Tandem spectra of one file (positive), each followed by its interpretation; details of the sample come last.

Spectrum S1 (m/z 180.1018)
[68.049 5] (C4H6N+)
[70.065 4] (C4H8N+)
[84.081 3]
[91.054 4] (C7H7+ loss of C3H7NO2)
[93.070 3]
[95.049 3]
[97.969 5]
[109.053 3]
[109.077 3]
[118.065 6] (C8H8N+ loss of C2H6O2)
[120.081 15] (C8H10N+ loss of C2H4O2)
[121.065 10] (C8H9O+ loss of C2H5NO)
[122.060 3]
[124.075 3]
[134.097 6] (C9H12N+ loss of CH2O2)
[135.068 3]
[136.022 5]
[136.076 6] (C8H10NO+ loss of C2H4O)
[138.079 3]
[138.091 5] (C8H12NO+ loss of C2H2O)
[162.092 100] (C10H12NO+ loss of H2O)
[163.095 15]
[164.017 8]
[164.041 7]
[164.096 3]
[176.982 3]
[178.086 3]
[180.102 43] (precursor)
Interpretation: Ion C10H14NO2+, likely [M+H]+ of C10H13NO2; structure open. Retention 9.2 min.

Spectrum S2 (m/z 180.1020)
[68.049 5] (C4H6N+)
[70.065 4]
[84.081 4]
[91.054 7] (C7H7+ loss of C3H7NO2)
[93.070 5] (C7H9+ loss of C3H5NO2)
[94.066 3]
[95.050 3]
[97.969 7]
[103.054 3]
[108.080 3]
[109.076 3]
[118.066 4]
[120.081 12] (C8H10N+ loss of C2H4O2)
[121.065 15] (C8H9O+ loss of C2H5NO)
[134.097 6] (C9H12N+ loss of CH2O2)
[135.068 5]
[136.021 3]
[136.076 6] (C8H10NO+ loss of C2H4O)
[138.079 3]
[138.091 3]
[152.107 3]
[162.092 100] (C10H12NO+ loss of H2O)
[163.095 9]
[164.018 8]
[164.041 6]
[176.981 3]
[178.086 4]
[180.103 38] (precursor)
Interpretation: Ion C10H14NO2+, likely [M+H]+ of C10H13NO2; structure open. Retention 9.2 min.

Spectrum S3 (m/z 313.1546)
[70.065 14] (C4H8N+)
[96.082 1]
[107.085 1]
[114.092 2]
[130.066 1]
[132.045 1]
[154.075 2]
[160.076 2]
[173.072 1]
[183.068 3]
[184.077 1]
[185.071 3]
[199.086 2]
[199.123 2]
[200.095 55] (C12H12N2O+•)
[201.102 100] (C12H13N2O+)
[202.087 30] (C12H12NO2+)
[202.106 17]
[203.090 5]
[203.110 1]
[225.102 1]
[227.119 3]
[243.149 2]
[267.150 2]
[285.161 6] (C17H21N2O2+ loss of CO)
[286.164 2]
[313.155 1] (precursor)
Interpretation: Ion C18H21N2O3+, likely [M+H]+ of C18H20N2O3; structure open. Retention 9.3 min.

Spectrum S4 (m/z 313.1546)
[70.065 12] (C4H8N+)
[107.050 2]
[120.081 4] (C8H10N+)
[136.076 5] (C8H10NO+)
[160.076 2]
[173.072 2]
[173.107 1]
[183.068 3]
[184.076 2]
[185.072 2]
[199.088 2]
[199.124 2]
[200.095 53] (C12H12N2O+•)
[201.102 100] (C12H13N2O+)
[202.087 26] (C12H12NO2+)
[202.106 13]
[203.090 4]
[203.108 1]
[205.098 1]
[238.123 2]
[243.150 2]
[267.149 1]
[285.161 7] (C17H21N2O2+ loss of CO)
[286.165 1]
Interpretation: Ion C18H21N2O3+, likely [M+H]+ of C18H20N2O3; structure open. Retention 9.4 min.

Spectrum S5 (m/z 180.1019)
[67.055 9] (C5H7+)
[69.034 56] (C4H5O+)
[71.049 20] (C4H7O+)
[80.050 6] (C5H6N+)
[86.060 5] (C4H8NO+ loss of C6H6O)
[91.055 5] (C7H7+ loss of C3H7NO2)
[93.070 6] (C7H9+ loss of C3H5NO2)
[94.065 8] (C6H8N+ loss of C4H6O2)
[95.049 15] (C6H7O+ loss of C4H7NO)
[96.081 5] (C6H10N+ loss of C4H4O2)
[110.060 10] (C6H8NO+ loss of C4H6O)
[110.097 8] (C7H12N+ loss of C3H2O2)
[112.076 75] (C6H10NO+ loss of C4H4O)
[113.079 7]
[117.071 4]
[118.065 5] (C8H8N+ loss of C2H6O2)
[119.073 7]
[120.081 54] (C8H10N+ loss of C2H4O2)
[121.066 4] (C8H9O+ loss of C2H5NO)
[121.084 7]
[124.076 6] (C7H10NO+ loss of C3H4O)
[134.097 18] (C9H12N+ loss of CH2O2)
[138.092 29] (C8H12NO+ loss of C2H2O)
[144.081 11] (C10H10N+ loss of 2 H2O)
[152.107 4] (C9H14NO+ loss of CO)
[162.092 100] (C10H12NO+ loss of H2O)
[163.095 14]
[180.102 14] (precursor)
Interpretation: Ion C10H14NO2+, likely [M+H]+ of C10H13NO2; structure open. Retention 9.4 min.

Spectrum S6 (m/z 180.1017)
[67.054 7] (C5H7+)
[69.034 41] (C4H5O+)
[71.049 18] (C4H7O+)
[80.050 5] (C5H6N+)
[82.065 4]
[86.060 4] (C4H8NO+ loss of C6H6O)
[93.070 4] (C7H9+ loss of C3H5NO2)
[94.065 6] (C6H8N+ loss of C4H6O2)
[95.049 11] (C6H7O+ loss of C4H7NO)
[96.081 5] (C6H10N+ loss of C4H4O2)
[110.060 10] (C6H8NO+ loss of C4H6O)
[110.097 6] (C7H12N+ loss of C3H2O2)
[112.076 66] (C6H10NO+ loss of C4H4O)
[113.080 6]
[117.070 4] (C9H9+ loss of CH5NO2)
[118.065 3]
[119.073 6]
[120.081 50] (C8H10N+ loss of C2H4O2)
[121.084 5]
[124.076 7] (C7H10NO+ loss of C3H4O)
[134.097 17] (C9H12N+ loss of CH2O2)
[138.092 30] (C8H12NO+ loss of C2H2O)
[139.095 3]
[144.081 9] (C10H10N+ loss of 2 H2O)
[152.108 3]
[162.092 100] (C10H12NO+ loss of H2O)
[163.095 12]
[180.102 10] (precursor)
Interpretation: Ion C10H14NO2+, likely [M+H]+ of C10H13NO2; structure open. Retention 9.4 min.

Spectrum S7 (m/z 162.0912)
[56.965 10]
[65.039 9] (C5H5+ loss of C5H7NO)
[77.039 14] (C6H5+ loss of C4H7NO)
[79.054 9] (C6H7+ loss of C4H5NO)
[80.049 14] (C5H6N+ loss of C5H6O)
[91.054 25] (C7H7+ loss of C3H5NO)
[94.065 11] (C6H8N+ loss of C4H4O)
[94.076 10]
[100.076 15]
[103.054 9] (C8H7+ loss of C2H5NO)
[105.070 10] (C8H9+ loss of C2H3NO)
[106.067 13]
[115.054 24] (C9H7+ loss of CH5NO)
[117.058 8]
[117.070 22] (C9H9+ loss of CH3NO)
[118.032 9]
[118.066 35] (C8H8N+ loss of C2H4O)
[119.072 28] (C8H9N+•)
[120.056 26]
[120.081 100] (C8H10N+ loss of C2H2O)
[121.085 10]
[132.081 15] (C9H10N+ loss of CH2O)
[134.097 37] (C9H12N+ loss of CO)
[143.060 11]
[144.081 23] (C10H10N+ loss of H2O)
[147.067 9]
[160.075 15]
[162.093 71] (precursor)
Interpretation: Composition C10H12NO+; not identified further. Retention 9.4 min.

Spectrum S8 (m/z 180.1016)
[67.054 7] (C5H7+)
[69.034 40] (C4H5O+)
[71.049 17] (C4H7O+)
[80.050 5] (C5H6N+)
[82.065 4]
[86.060 5] (C4H8NO+ loss of C6H6O)
[93.070 4] (C7H9+ loss of C3H5NO2)
[94.065 6] (C6H8N+ loss of C4H6O2)
[95.049 11] (C6H7O+ loss of C4H7NO)
[96.081 4] (C6H10N+ loss of C4H4O2)
[110.060 8] (C6H8NO+ loss of C4H6O)
[110.097 7] (C7H12N+ loss of C3H2O2)
[112.076 61] (C6H10NO+ loss of C4H4O)
[113.079 5]
[117.070 4]
[118.066 3]
[119.073 5]
[120.081 46] (C8H10N+ loss of C2H4O2)
[121.084 5]
[124.076 5] (C7H10NO+ loss of C3H4O)
[134.097 18] (C9H12N+ loss of CH2O2)
[138.092 31] (C8H12NO+ loss of C2H2O)
[139.095 3]
[144.081 9] (C10H10N+ loss of 2 H2O)
[152.107 4]
[162.092 100] (C10H12NO+ loss of H2O)
[163.095 12]
[180.102 10] (precursor)
Interpretation: Ion C10H14NO2+, likely [M+H]+ of C10H13NO2; structure open. Retention 9.4 min.

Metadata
Sample origin: Streptomyces
MS platform: maXis
Study design: Paired omics dataset of Pseudomonas, Streptomyces and Nocardia strains grown in different media, with medium controls and blanks. Metabolites were profiled by LC-MS for molecular networking.
Preparation in this study: Cultures grown in DMBgly, KsB, MM9 or R4 media; extracts analysed by LC-MS/MS on a maXis qTOF.
Medium: R4
Strain: DH12
Dataset: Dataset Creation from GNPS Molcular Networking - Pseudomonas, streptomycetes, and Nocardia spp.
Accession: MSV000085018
